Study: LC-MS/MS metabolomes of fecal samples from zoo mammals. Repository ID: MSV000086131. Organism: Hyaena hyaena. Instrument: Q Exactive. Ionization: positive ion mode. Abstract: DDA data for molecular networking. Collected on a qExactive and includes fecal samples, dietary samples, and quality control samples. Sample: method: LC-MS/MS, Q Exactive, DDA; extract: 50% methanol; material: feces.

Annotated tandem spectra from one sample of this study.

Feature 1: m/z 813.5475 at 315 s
> 30 %:
353.2467 [C24H33O2+] 371.2575 [C24H35O3+] 335.2367 [C24H31O+]
5–30 %:
271.1683 [C18H23O2+] 389.2672 [C24H37O4+] 253.1561 243.1365 307.2412 [C23H31+] 798.4818 317.2255 [C24H29+] 582.4474 116.1328 533.4222 322.8355 84.9074
What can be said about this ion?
Composition C48H77O10+; not identified further. Likely class: Steroids and steroid derivatives. Estimated probability 1.00.
Chance of each structure for C24H38O5 [2M+H]+: 0.30 7-Ketodeoxycholic acid, CC(CCC(=O)O)C1CCC2C3C(=O)CC4CC(O)CCC4(C)C3CC(O)C12C; 0.70 other

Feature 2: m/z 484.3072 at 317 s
> 30 %:
126.0220 [C2H8NO3S+]
5–30 %:
85.0649 [C5H9O+] 341.2845 [C24H37O+ loss of C2H9NO4S] 323.2735 [C24H35+ loss of C2H11NO5S] 135.1169 [C10H15+] 215.1789 [C16H23+]
≤ 5 %:
107.0854 [C8H11+] 109.1014 [C8H13+] 147.1168 [C11H15+] 484.3083 [precursor] 121.1011 [C9H13+] 229.1950 [C17H25+] 161.1329 [C12H17+] 465.2797
Identity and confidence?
C26H45NO5S, [M+H]+: Taurolithocholic acid or an isomer (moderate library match). CC(CCC(=O)NCCS(=O)(=O)O)C1CCC2C3CCC4CC(O)CCC4(C)C3CCC12C. (Lipids and lipid-like molecules / Steroids and steroid derivatives)

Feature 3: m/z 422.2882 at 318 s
> 30 %:
386.2689 [C24H36NO3+ loss of 2 H2O] 130.0653 [C9H8N+]
5–30 %:
368.2581 [C24H34NO2+ loss of 3 H2O] 369.2413 [C24H33O3+ loss of 2 H2O + NH3] 404.2799 [C24H38NO4+ loss of H2O] 351.2323 [C24H31O2+ loss of H9NO3] 168.1026 [C9H14NO2+] 350.2461 [C21H34O4+•] 422.2925 [precursor] 296.1472 95.0855 [C7H11+] 341.2464 [C23H33O2+ loss of CH7NO3] 180.1020 [C10H14NO2+] 81.0700 [C6H9+] 238.1592 107.0855 [C8H11+] 147.1167 [C11H15+]
≤ 5 %:
387.2528 159.1168 133.1012 69.0700 386.2209
Best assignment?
Composition C24H40NO5+; not identified further. Estimated probability 0.96.

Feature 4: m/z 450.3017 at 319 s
> 30 %:
433.2767 [C26H41O3S+ loss of NH3] 355.2627 [C24H35O2+ loss of C2H9NOS] 415.2664 [C26H39O2S+ loss of H2O + NH3] 387.2342 [C24H35O2S+ loss of C2H9NO]
5–30 %:
450.3019 [precursor] 353.2470 [C24H33O2+ loss of C2H11NOS] 397.2542 313.2163 [C21H29O2+ loss of C5H15NOS] 301.2164 [C20H29O2+ loss of C6H15NOS] 303.2311 [C20H31O2+ loss of C6H13NOS] 432.2915 [C26H42NO2S+ loss of H2O]
≤ 5 %:
337.2530 [C24H33O+ loss of C2H11NO2S] 159.1171 81.0699 369.2248 199.1474 145.1009 121.1011 133.1011 161.1324
What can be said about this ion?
Composition C26H44NO3S+; not identified further. Likely class: Steroids and steroid derivatives. Estimated probability 0.92.

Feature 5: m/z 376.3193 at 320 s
> 30 %:
359.2941 [C24H39O2+ loss of NH3] 149.1326 [C11H17+] 135.1168 [C10H15+] 163.1481 [C12H19+] 81.0699 [C6H9+] 95.0855 [C7H11+] 376.3210 [precursor] 195.1379 [C12H19O2+ loss of C12H23N] 109.1012 [C8H13+]
5–30 %:
249.1848 [C16H25O2+ loss of C8H17N] 121.1011 [C9H13+] 263.2003 [C17H27O2+ loss of C7H15N] 177.1637 [C13H21+ loss of C11H21NO2] 209.1537 [C13H21O2+ loss of C11H21N] 83.0855 [C6H11+] 123.1169 [C9H15+] 217.1950 [C16H25+ loss of C8H17NO2] 189.1637 [C14H21+ loss of C10H21NO2] 203.1798 [C15H23+ loss of C9H19NO2] 181.1222 [C11H17O2+ loss of C13H25N] 323.2720 107.0854 [C8H11+]
Annotation?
Composition C24H42NO2+; not identified further. Likely class: Steroids and steroid derivatives. Estimated probability 1.00.

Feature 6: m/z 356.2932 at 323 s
> 30 %:
356.2947 [precursor] 339.2679 [C24H35O+ loss of NH3] 321.2573 [C24H33+ loss of H2O + NH3] 100.0757 [C5H10NO+] 215.1793 [C16H23+ loss of C8H15NO] 201.1637 [C15H21+ loss of C9H17NO]
5–30 %:
135.1168 [C10H15+] 147.1168 [C11H15+] 161.1325 [C12H17+ loss of C12H21NO] 243.1742 [C17H23O+ loss of C7H15N] 229.1590 [C16H21O+ loss of C8H17N] 149.1325 [C11H17+] 229.1946 [C17H25+ loss of C7H13NO] 211.1480 [C16H19+ loss of C8H19NO] 121.1012 [C9H13+] 243.2106 [C18H27+ loss of C6H11NO] 107.0854 [C8H11+] 175.1480 [C13H19+ loss of C11H19NO] 159.1166 [C12H15+ loss of C12H23NO] 109.1012 [C8H13+] 225.1637 [C17H21+ loss of C7H17NO] 187.1481 [C14H19+ loss of C10H19NO]
Which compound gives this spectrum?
Composition C24H38NO+; not identified further. Likely class: Steroids and steroid derivatives. Estimated probability 0.96.

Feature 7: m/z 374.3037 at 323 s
> 30 %:
356.2949 [C24H38NO+ loss of H2O] 339.2679 [C24H35O+ loss of H2O + NH3] 321.2574 [C24H33+ loss of 2 H2O + NH3]
5–30 %:
100.0757 [C5H10NO+] 201.1637 [C15H21+ loss of C9H19NO2] 115.0866 215.1794 [C16H23+ loss of C8H17NO2] 135.1167 [C10H15+] 149.1326 [C11H17+] 161.1325 [C12H17+] 147.1168 [C11H15+] 243.2105 [C18H27+ loss of C6H13NO2] 121.1012 [C9H13+] 229.1593 [C16H21O+ loss of C8H19NO] 243.1743 [C17H23O+ loss of C7H17NO] 159.1169 [C12H15+] 225.1636 175.1480 [C13H19+ loss of C11H21NO2] 229.1947 [C17H25+ loss of C7H15NO2] 107.0854 [C8H11+] 177.1271 [C12H17O+ loss of C12H23NO] 241.1948 [C18H25+ loss of C6H15NO2]
What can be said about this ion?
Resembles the [M+H-H2O]+ spectrum of glycodeoxycholic acid (CC(CCC(=O)NCC(=O)O)C1CCC2C3CCC4CC(O)CCC4(C)C3CC(O)C12C, m/z 432.3108); the precursor differs by -C2H2O2. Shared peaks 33, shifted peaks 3. Ion formula C24H40NO2+. Treat the relationship as a lead only.

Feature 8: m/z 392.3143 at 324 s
> 30 %:
356.2946 [C24H38NO+ loss of 2 H2O] 339.2677 [C24H35O+ loss of 2 H2O + NH3] 321.2574 [C24H33+ loss of H9NO3]
5–30 %:
215.1793 [C16H23+ loss of C8H19NO3] 135.1168 [C10H15+] 100.0756 [C5H10NO+] 229.1591 211.1483 [C16H19+ loss of C8H23NO3] 229.1951 [C17H25+ loss of C7H17NO3] 161.1326 [C12H17+] 149.0232 [C8H5O3+] 149.1327 [C11H17+] 243.1740 201.1639 [C15H21+ loss of C9H21NO3] 225.1631 147.1164 [C11H15+] 121.1010 [C9H13+] 175.1483 [C13H19+] 246.1854 [C16H24NO+ loss of C8H18O2] 113.0593 [C6H9O2+] 189.1634 [C14H21+] 194.1535 [C12H20NO+ loss of C12H22O2]
Annotation?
Composition C24H42NO3+; not identified further. Likely class: Steroids and steroid derivatives. Estimated probability 0.93.

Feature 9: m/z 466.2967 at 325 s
> 30 %:
126.0219 [C2H8NO3S+] 341.2835 [C24H37O+ loss of C2H7NO3S] 323.2729 [C24H35+ loss of C2H9NO4S] 466.2979 [precursor]
5–30 %:
135.1167 [C10H15+] 149.1325 [C11H17+] 208.0636 [C7H14NO4S+] 121.1011 [C9H13+] 177.1274 [C12H17O+] 163.1480 [C12H19+] 95.0855 [C7H11+] 109.1011 [C8H13+] 191.1431 [C13H19O+] 203.1794 [C15H23+] 189.1634 [C14H21+] 81.0698 [C6H9+] 222.0790 [C8H16NO4S+] 147.1168 [C11H15+] 161.1324 [C12H17+] 227.1791 [C17H23+] 302.1418 [C14H24NO4S+ loss of C12H20] 217.1946 [C16H25+]
Which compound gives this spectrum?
Neutral formula C26H45NO5S ([M+H-H2O]+); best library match Taurolithocholic acid, SMILES C12CCC3(C)C(C(C)CCC(=O)NCCS(=O)(=O)O)CCC3C1CCC1CC(O)CCC12C. The spectrum does not separate it from CC(CCC(=O)NCCS(=O)(=O)O)C1CCC2C3CCC4CCCCC4(C)C3CC(O)C12C. (Lipids and lipid-like molecules > Steroids and steroid derivatives)

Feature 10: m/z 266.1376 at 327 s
> 30 %:
248.1279 [C14H18NO3+ loss of H2O] 266.1384 [precursor] 204.1382 [C13H18NO+ loss of CH2O3]
5–30 %:
222.1486 [C13H20NO2+ loss of CO2] 230.1175 [C14H16NO2+ loss of 2 H2O]
≤ 5 %:
181.0123 192.0655 206.1177 201.0720 178.1591
Best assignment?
Composition C14H20NO4+; not identified further. Estimated probability 0.99.

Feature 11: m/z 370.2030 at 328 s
> 30 %:
132.0115 [C4H6NO2S+] 310.1833 [C17H28NO2S+ loss of C2H4O2] 324.1992 [C18H30NO2S+ loss of CH2O2] 370.2043 [precursor] 116.0706 [C5H10NO2+]
5–30 %:
264.1787 [C16H26NS+ loss of C3H6O4] 189.1638 [C14H21+ loss of C5H11NO4S] 119.0856 [C9H11+] 192.0324 [C6H10NO4S+ loss of C13H22] 95.0856 [C7H11+] 81.0700 [C6H9+] 221.1364 109.1013 [C8H13+] 67.0544 [C5H7+] 146.0273 [C5H8NO2S+] 107.0854 [C8H11+] 69.0701 [C5H9+] 93.0700 [C7H9+] 123.1169 [C9H15+] 306.1859
≤ 5 %:
121.1010 [C9H13+] 133.1010 [C10H13+]
Best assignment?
Likely formula C19H31NO4S ([M+H]+, ion C19H32NO4S+). Likely class: Carboxylic acids and derivatives. Estimated probability 0.87.

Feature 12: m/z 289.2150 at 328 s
> 30 %:
289.2159 [precursor] 149.1325 [C11H17+ loss of C8H12O2]
5–30 %:
271.2053 [C19H27O+ loss of H2O] 253.1949 [C19H25+ loss of 2 H2O] 135.1167 [C10H15+ loss of C9H14O2] 116.0706 139.0753 [C8H11O2+ loss of C11H18] 161.0960 [C11H13O+ loss of C8H16O] 189.1275 [C13H17O+ loss of C6H12O]
≤ 5 %:
242.2477 93.0699 [C7H9+ loss of C12H20O2] 121.1011 [C9H13+ loss of C10H16O2] 243.2110 [C18H27+ loss of CH2O2] 229.1951 [C17H25+ loss of C2H4O2] 88.0757 81.0699 [C6H9+] 102.0550 207.1377 [C13H19O2+ loss of C6H10] 107.0854 [C8H11+ loss of C11H18O2] 147.1167 [C11H15+ loss of C8H14O2] 95.0855 [C7H11+ loss of C12H18O2] 175.1117 [C12H15O+ loss of C7H14O]
Which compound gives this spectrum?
Composition C19H29O2+; not identified further. Estimated probability 1.00.

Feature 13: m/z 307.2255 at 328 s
> 30 %:
289.2159 [C19H29O2+ loss of H2O] 271.2054 [C19H27O+ loss of 2 H2O] 149.1325 [C11H17+ loss of C8H14O3] 253.1949 [C19H25+ loss of 3 H2O]
5–30 %:
135.1168 [C10H15+ loss of C9H16O3] 161.0961 [C11H13O+ loss of C8H18O2] 243.2107 [C18H27+ loss of CH2O2 + H2O] 189.1272 [C13H17O+ loss of C6H14O2] 81.0698 [C6H9+] 107.0855 [C8H11+] 229.1950 [C17H25+ loss of C2H6O3] 157.1014 [C12H13+ loss of C7H18O3] 147.1168 [C11H15+ loss of C8H16O3] 139.0752 [C8H11O2+ loss of C11H20O] 95.0854 [C7H11+] 213.1639 [C16H21+ loss of C3H10O3] 171.1169 93.0698 [C7H9+] 121.1011 [C9H13+ loss of C10H18O3] 207.1378 [C13H19O2+ loss of C6H12O] 175.1116 [C12H15O+ loss of C7H16O2] 109.1011 [C8H13+ loss of C11H18O3]
Best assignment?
Likely formula C19H30O3 ([M+H]+, ion C19H31O3+). Estimated probability 0.91.

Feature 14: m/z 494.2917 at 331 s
> 30 %:
355.2629 [C24H35O2+ loss of C3H9NO3S] 476.2827 [C27H42NO4S+ loss of H2O]
5–30 %:
387.2349 [C24H35O2S+ loss of C3H9NO3] 494.2933 [precursor] 353.2469 [C24H33O2+ loss of C3H11NO3S] 247.1692 [C16H23O2+] 337.2516 [C24H33O+ loss of C3H11NO4S] 319.2420 [C24H31+ loss of C3H13NO5S] 245.1542 [C16H21O2+] 145.1011 [C11H13+] 122.0273 [C3H8NO2S+] 147.1173 [C11H15+] 159.1176 [C12H15+] 259.1690 [C17H23O2+]
≤ 5 %:
161.1326 [C12H17+] 458.2715 [C27H40NO3S+ loss of 2 H2O] 121.1016 [C9H13+] 227.1436 [C16H19O+] 213.1638 303.2314 133.1016 209.1330
Best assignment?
The ion is best explained as C27H44NO5S+.

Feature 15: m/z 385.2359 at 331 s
> 30 %:
121.0648 [C8H9O+] 135.0804 [C9H11O+] 147.0804 [C10H11O+] 173.0961 [C12H13O+] 367.2267 [C24H31O3+ loss of H2O] 225.1273 [C16H17O+ loss of C8H16O3] 187.1481 [C14H19+ loss of C10H14O4] 171.0805 [C12H11O+] 349.2158 [C24H29O2+ loss of 2 H2O] 321.2209 [C23H29O+ loss of CH2O2 + H2O]
5–30 %:
211.1116 [C15H15O+ loss of C9H18O3] 161.0962 [C11H13O+] 331.2055 [C24H27O+ loss of 3 H2O] 147.1168 [C11H15+] 159.0805 [C11H11O+] 161.1325 [C12H17+] 227.1425 [C16H19O+ loss of C8H14O3] 189.1273 [C13H17O+ loss of C11H16O3] 199.1119 [C14H15O+ loss of C10H18O3] 107.0855 [C8H11+] 145.1012 [C11H13+] 133.1012 [C10H13+]
Best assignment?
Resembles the [M+H-H2O]+ spectrum of prednisolone (CC12C=CC(=O)C=C1CCC1C2C(O)CC2(C)C1CCC2(O)C(=O)CO, m/z 343.1904); the precursor differs by +C3H6. (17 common, 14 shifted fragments) That gives C24H33O4+. The link is tentative.

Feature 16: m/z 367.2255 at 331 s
> 30 %:
121.0648 [C8H9O+] 173.0961 [C12H13O+ loss of C12H18O2] 147.0804 [C10H11O+] 135.0804 [C9H11O+] 367.2266 [precursor] 187.1480 [C14H19+ loss of C10H12O3] 321.2209 [C23H29O+ loss of CH2O2] 171.0804 [C12H11O+ loss of C12H20O2] 349.2157 [C24H29O2+ loss of H2O]
5–30 %:
225.1271 [C16H17O+ loss of C8H14O2] 147.1167 [C11H15+] 161.0961 [C11H13O+] 211.1115 [C15H15O+ loss of C9H16O2] 159.0804 [C11H11O+] 161.1323 [C12H17+] 331.2051 [C24H27O+ loss of 2 H2O] 145.1011 [C11H13+] 189.1273 [C13H17O+ loss of C11H14O2] 107.0855 [C8H11+] 131.0855 [C10H11+] 199.1114 [C14H15O+ loss of C10H16O2] 207.1377 [C13H19O2+ loss of C11H12O]
What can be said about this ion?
Composition C24H31O3+; not identified further. Likely class: Steroids and steroid derivatives. Estimated probability 1.00. May be an in-source fragment of 15.

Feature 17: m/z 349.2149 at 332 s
> 30 %:
135.0805 [C9H11O+] 349.2171 [precursor] 331.2054 [C24H27O+ loss of H2O] 121.0648 [C8H9O+] 147.0804 [C10H11O+]
5–30 %:
173.0962 [C12H13O+ loss of C12H16O] 223.1480 [C17H19+ loss of C7H10O2] 241.1585 [C17H21O+ loss of C7H8O] 209.1321 [C16H17+ loss of C8H12O2] 197.1325 [C15H17+ loss of C9H12O2] 215.1432 [C15H19O+ loss of C9H10O] 185.1324 [C14H17+ loss of C10H12O2] 189.1272 [C13H17O+ loss of C11H12O] 171.1171 [C13H15+ loss of C11H14O2] 171.0805 [C12H11O+ loss of C12H18O] 159.0800 [C11H11O+ loss of C13H18O] 161.0965 [C11H13O+ loss of C13H16O] 175.1112 [C12H15O+ loss of C12H14O] 107.0855 [C8H11+] 145.1014 [C11H13+] 227.1443 321.2198
Annotation?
Composition C24H29O2+; not identified further. Estimated probability 0.99. May be an in-source fragment of 15.

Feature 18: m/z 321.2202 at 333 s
> 30 %:
161.1326 [C12H17+ loss of C11H12O] 321.2204 [precursor] 187.1479 [C14H19+ loss of C9H10O] 121.0647 [C8H9O+] 171.0806 [C12H11O+ loss of C11H18] 147.0808 [C10H11O+ loss of C13H18] 173.0963 [C12H13O+ loss of C11H16] 199.1481 [C15H19+ loss of C8H10O] 145.1011 [C11H13+ loss of C12H16O] 131.0855 [C10H11+ loss of C13H18O]
5–30 %:
270.1367 213.1633 [C16H21+ loss of C7H8O] 105.0698 [C8H9+] 119.0857 [C9H11+] 147.1169 [C11H15+ loss of C12H14O] 135.0805 [C9H11O+ loss of C14H18] 95.0855 [C7H11+] 185.1326 [C14H17+ loss of C9H12O] 159.1166 [C12H15+ loss of C11H14O] 107.0857 [C8H11+] 133.1016 [C10H13+ loss of C13H16O] 149.1323 [C11H17+ loss of C12H12O]
What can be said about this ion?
Best ion formula, uncertain: C23H29O+. Estimated probability 0.69. May be an in-source fragment of 15.

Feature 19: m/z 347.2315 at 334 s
> 30 %:
347.2326 [precursor]
5–30 %:
221.0922 [C11H13N2O3+ loss of C9H18] 218.0811 [C12H12NO3+ loss of C8H19N] 330.2065 [C20H28NO3+ loss of NH3] 192.0656 [C10H10NO3+ loss of C10H21N] 149.0711 [C8H9N2O+ loss of C12H22O2] 287.2116 [C18H27N2O+ loss of C2H4O2]
≤ 5 %:
270.1848 [C18H24NO+ loss of C2H7NO2] 209.0921 [C10H13N2O3+ loss of C10H18] 329.2218 [C20H29N2O2+ loss of H2O] 304.2264 [C19H30NO2+ loss of HNCO] 208.0841 [C10H12N2O3+•] 130.0651 [C9H8N+] 136.0630 [C7H8N2O+•] 244.2059 [C17H26N+ loss of C3H5NO3] 286.2164 [C19H28NO+ loss of CH3NO2] 274.2038 [C17H26N2O+•] 175.0865 [C10H11N2O+ loss of C10H20O2] 159.0680 230.1904 [C16H24N+ loss of C4H7NO3] 312.1947 [C20H26NO2+ loss of H2O + NH3] 156.1748 [C10H22N+ loss of C10H9NO3]
Identity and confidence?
Likely formula C20H30N2O3 ([M+H]+, ion C20H31N2O3+). Estimated probability 0.88.

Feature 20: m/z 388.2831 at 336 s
> 30 %:
325.2523 [C23H33O+ loss of CH5NO2]
5–30 %:
147.1168 [C11H15+] 371.2580 [C24H35O3+ loss of NH3] 353.2471 [C24H33O2+ loss of H2O + NH3] 335.2365 [C24H31O+ loss of 2 H2O + NH3] 307.2418 [C23H31+ loss of CH7NO3] 145.1013 [C11H13+] 165.1273 [C11H17O+] 161.1323 [C12H17+]
≤ 5 %:
199.1476 [C15H19+ loss of C9H19NO3] 211.1484 [C16H19+ loss of C8H19NO3] 213.1641 317.2258 243.1386
Identity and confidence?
Composition C24H38NO3+; not identified further. Likely class: Steroids and steroid derivatives. Estimated probability 1.00.

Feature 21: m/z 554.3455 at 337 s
> 30 %:
309.2574 [C23H33+] 182.0812 [C9H12NO3+] 145.1013 [C11H13+]
5–30 %:
136.0757 [C8H10NO+] 355.2628 [C24H35O2+ loss of C9H13NO4] 337.2522 [C24H33O+] 149.1325 [C11H17+] 165.0547 [C9H9O3+] 319.2413 [C24H31+] 199.1486 [C15H19+] 215.1796 [C16H23+] 213.1632 [C16H21+] 201.1641 [C15H21+] 259.1693 [C17H23O2+] 161.1325 [C12H17+] 227.1792 [C17H23+] 109.1014 [C8H13+]
≤ 5 %:
245.1538 [C16H21O2+] 135.1170 [C10H15+] 163.1481 [C12H19+] 255.1744 159.1170
What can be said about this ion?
Likely formula C33H47NO6 ([M+H]+, ion C33H48NO6+). Likely class: Steroids and steroid derivatives. Estimated probability 0.93.
Chance of each structure for C33H47NO6 [M+H]+: 0.19 CC(CCC(=O)NC(Cc1ccc(O)cc1)C(=O)O)C1CCC2C3CCC4CC(O)CCC4(C)C3CC(=O)C12C (in silico); 0.81 other

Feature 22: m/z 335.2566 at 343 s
> 30 %:
299.2367 [C21H31O+ loss of 2 H2O] 281.2261 [C21H29+ loss of 3 H2O] 135.1168 [C10H15+] 147.1168 [C11H15+ loss of C10H20O3] 317.2470 [C21H33O2+ loss of H2O] 149.1325 [C11H17+ loss of C10H18O3] 109.1012 [C8H13+] 335.2578 [precursor]
5–30 %:
255.2104 [C19H27+ loss of C2H8O3] 107.0856 [C8H11+] 161.1324 [C12H17+ loss of C9H18O3] 121.1011 [C9H13+] 159.1170 [C12H15+ loss of C9H20O3] 81.0699 133.1012 [C10H13+] 95.0854 [C7H11+] 123.1168 [C9H15+] 93.0698 173.1329 [C13H17+ loss of C8H18O3] 145.1012 [C11H13+ loss of C10H22O3] 185.1328 187.1480 [C14H19+ loss of C7H16O3]
Identity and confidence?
Formula C21H34O3, ion [M+H]+. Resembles 11-Keto-pregnanediol (OC1CCC2(C)C(CCC3C4CCC(C(C)O)C4(C)CC(=O)C32)C1) but not peak for peak; possibly an isomer. Class: Steroids and steroid derivatives.

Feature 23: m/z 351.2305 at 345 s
> 30 %:
351.2324 [precursor] 333.2209 [C24H29O+ loss of H2O] 147.0804 [C10H11O+] 173.0961 [C12H13O+ loss of C12H18O]
5–30 %:
171.0804 [C12H11O+ loss of C12H20O] 309.1852 [C21H25O2+ loss of C3H6] 237.1273 [C17H17O+ loss of C7H14O] 187.1115 [C13H15O+ loss of C11H16O] 121.0648 [C8H9O+] 173.1320 [C13H17+ loss of C11H14O2] 159.1167 [C12H15+ loss of C12H16O2] 227.1436 [C16H19O+ loss of C8H12O] 209.1322 [C16H17+ loss of C8H14O2] 135.0803 [C9H11O+] 133.1011 [C10H13+] 239.1422 [C17H19O+ loss of C7H12O] 293.1888 161.0959 [C11H13O+ loss of C13H18O] 191.1428 [C13H19O+ loss of C11H12O] 145.1009 [C11H13+] 277.1586 [C20H21O+ loss of C4H10O] 225.1275 [C16H17O+ loss of C8H14O]
What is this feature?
Composition C24H31O2+; not identified further. Estimated probability 0.98.

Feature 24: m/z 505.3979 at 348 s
> 30 %:
469.3788 [C30H49N2O2+ loss of 2 H2O] 131.1179 [C6H15N2O+]
5–30 %:
114.0916 [C6H12NO+] 339.2687 321.2569 213.1598 [C11H21N2O2+] 487.3914 72.0808 [C4H10N+]
≤ 5 %:
113.1077
What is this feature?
Likely formula C30H52N2O4 ([M+H]+, ion C30H53N2O4+). Likely class: Steroids and steroid derivatives. Estimated probability 0.92.
Chance of each structure for C30H52N2O4 [M+H]+: 0.17 CC(=O)NCCCCNC(=O)CCC(C)C1CCC2C3CCC4CC(O)CCC4(C)C3CC(O)C12C (in silico); 0.03 CC(=O)NCCCCNC(=O)CCC(C)C1CCC2C3CC(O)C4CC(O)CCC4(C)C3CCC12C (in silico); 0.80 other

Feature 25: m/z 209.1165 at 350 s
> 30 %:
209.1171 [precursor] 153.0546 [C8H9O3+ loss of C4H8]
5–30 %:
139.0389 [C7H7O3+ loss of C5H10] 135.0440 [C8H7O2+ loss of C4H10O]
≤ 5 %:
57.0702 [C4H9+ loss of C8H8O3] 84.9597 191.1063 [C12H15O2+ loss of H2O] 85.0648
Identity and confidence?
Composition C12H17O3+; not identified further. Estimated probability 1.00.
